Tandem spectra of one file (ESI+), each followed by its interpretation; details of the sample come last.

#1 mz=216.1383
mz:159.066 ab:999 C10H9NO+• / mz:172.076 ab:330 C11H10NO+ / mz:216.138 ab:308 C14H18NO+ (precursor) / mz:184.078 ab:244 / mz:158.062 ab:225 / mz:130.066 ab:220 C9H8N+ / mz:115.055 ab:197 C9H7+ / mz:185.079 ab:182 / mz:120.043 ab:156 C7H6NO+ / mz:214.126 ab:143 / mz:173.077 ab:130 / mz:160.072 ab:124 / mz:117.052 ab:122 / mz:180.079 ab:122 / mz:92.048 ab:113 / mz:168.079 ab:103 / mz:91.054 ab:101 C7H7+ / mz:156.072 ab:101 / mz:134.059 ab:100 C8H8NO+ / mz:110.076 ab:98 / mz:131.086 ab:96 C10H11+ / mz:144.047 ab:90 / mz:186.074 ab:86 / mz:183.068 ab:83 / mz:170.087 ab:77 / mz:84.963 ab:73 / mz:155.058 ab:73 / mz:109.100 ab:68 C8H13+
Interpretation: C14H18NO+; most likely C14H17NO as [M+H]+. No structure assigned. Confidence 0.91. Retention time: 4.5 min.
Structure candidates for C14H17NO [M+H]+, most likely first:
Pseudane V, CCCCCc1cc(=O)c2ccccc2[nH]1: 10%
2-isopentylquinoline-4-one, CC(C)CCc1cc(=O)c2ccccc2[nH]1: 3%
none of these: 87%

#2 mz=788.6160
mz:184.073 ab:999 C5H15NO4P+ / mz:605.553 ab:344 / mz:185.075 ab:208 / mz:785.580 ab:114 / mz:605.674 ab:111 / mz:786.592 ab:96 / mz:339.295 ab:87 / mz:135.115 ab:71 / mz:407.237 ab:68 / mz:606.556 ab:68 / mz:186.104 ab:65 / mz:352.294 ab:65 C18H43NO3P+ / mz:125.001 ab:61 / mz:607.635 ab:59 C41H83O2+ / mz:186.080 ab:58 / mz:265.250 ab:58 C18H33O+ / mz:387.322 ab:58 C26H43O2+ / mz:488.312 ab:57 C25H47NO6P+ / mz:320.264 ab:56 / mz:406.301 ab:55 / mz:390.301 ab:54 C24H40NO3+ / mz:445.220 ab:54 / mz:462.301 ab:54 / mz:647.600 ab:52 C42H79O4+ / mz:341.328 ab:51 / mz:535.440 ab:51 / mz:142.948 ab:50 / mz:391.242 ab:50
Interpretation: Composition C44H87NO8P+; not identified further. Confidence 0.98. Retention time: 7.7 min.

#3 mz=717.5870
mz:184.074 ab:999 / mz:185.079 ab:125 / mz:577.520 ab:121 / mz:575.500 ab:116 / mz:558.354 ab:69 / mz:577.587 ab:63 / mz:576.510 ab:61 C33H71NO4P+ / mz:367.276 ab:59 / mz:282.287 ab:58 / mz:89.059 ab:56 / mz:393.218 ab:54 / mz:340.213 ab:53 / mz:262.227 ab:53 / mz:407.298 ab:52 / mz:175.138 ab:51 / mz:488.149 ab:51 / mz:111.113 ab:50 / mz:138.133 ab:50 / mz:280.304 ab:49 / mz:717.588 ab:48 C40H82N2O6P+ (precursor) / mz:174.970 ab:47 / mz:107.089 ab:46 / mz:247.075 ab:46 / mz:319.191 ab:46 / mz:347.256 ab:46 / mz:573.514 ab:46 / mz:93.067 ab:45 / mz:174.019 ab:45
Interpretation: Level 3: SM 35:1;O2 | C40H81N2O6P | [M+H]+. Retention time: 8.2 min.

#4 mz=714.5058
mz:577.521 ab:999 C37H69O4+ / mz:573.487 ab:288 C37H65O4+ / mz:575.500 ab:257 C37H67O4+ / mz:184.072 ab:240 C5H15NO4P+ / mz:574.490 ab:130 / mz:576.513 ab:104 / mz:313.271 ab:98 C19H37O3+ / mz:578.529 ab:95 / mz:577.625 ab:83 / mz:339.293 ab:73 / mz:123.115 ab:67 / mz:261.223 ab:66 / mz:349.237 ab:66 C21H33O4+ / mz:239.239 ab:65 / mz:304.263 ab:57 C20H34NO+ / mz:573.560 ab:55 / mz:671.440 ab:55 / mz:302.167 ab:54 / mz:164.012 ab:53 / mz:189.170 ab:53 / mz:195.011 ab:52 / mz:227.206 ab:52 / mz:315.282 ab:52 / mz:149.131 ab:51 / mz:165.162 ab:50 C12H21+ / mz:714.495 ab:50 / mz:574.579 ab:49 / mz:402.424 ab:48
Interpretation: Composition C39H73NO8P+; not identified further. Confidence 0.95. Retention time: 9.7 min.

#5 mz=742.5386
mz:251.093 ab:999 / mz:601.522 ab:618 C39H69O4+ / mz:269.103 ab:583 / mz:603.536 ab:517 C39H71O4+ / mz:599.498 ab:343 / mz:252.096 ab:329 / mz:253.104 ab:303 / mz:604.542 ab:230 / mz:308.156 ab:226 / mz:381.227 ab:221 / mz:602.521 ab:209 / mz:605.556 ab:207 / mz:605.432 ab:190 / mz:112.091 ab:172 / mz:149.131 ab:162 / mz:740.520 ab:157 / mz:97.107 ab:155 / mz:148.043 ab:155 / mz:223.100 ab:155 C15H13NO+• / mz:177.090 ab:148 C11H13O2+ / mz:474.277 ab:141 C24H43O7P+• / mz:96.089 ab:139 / mz:234.156 ab:139 / mz:320.267 ab:139 / mz:83.088 ab:136 / mz:263.232 ab:136 / mz:321.086 ab:136 C16H18O5P+ / mz:124.014 ab:132 C6H4O3+•
Interpretation: [M+H]+ of PE 36:3, C41H76NO8P (rule-based lipid annotation). Retention time: 11.5 min.

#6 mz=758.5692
mz:184.074 ab:999 C5H15NO4P+ / mz:185.080 ab:223 C9H13O4+ / mz:758.569 ab:114 C42H81NO8P+ (precursor) / mz:227.194 ab:92 / mz:146.980 ab:87 / mz:174.174 ab:83 / mz:755.531 ab:81 / mz:277.183 ab:77 / mz:115.110 ab:75 / mz:253.079 ab:72 / mz:125.001 ab:71 / mz:418.251 ab:64 / mz:176.918 ab:63 / mz:327.091 ab:61 / mz:496.346 ab:61 / mz:253.265 ab:60 / mz:621.467 ab:60 / mz:755.432 ab:57 / mz:756.569 ab:57 / mz:502.262 ab:48 / mz:618.517 ab:45 C35H73NO5P+ / mz:756.455 ab:37 / mz:755.453 ab:29
Interpretation: Lipid PC 34:2 (C42H80NO8P, [M+H]+); chains and positions are not fixed. Confidence 1.00. Retention time: 12.7 min.

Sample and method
Source: Pseudomonas aeruginosa
Mass spectrometer: maXis
Treatment: no bicarbonate (control)
Strain: PACF09
Data set: Bicarbonate and Pseudomonas 3D
Tags: 3D Microbial culture
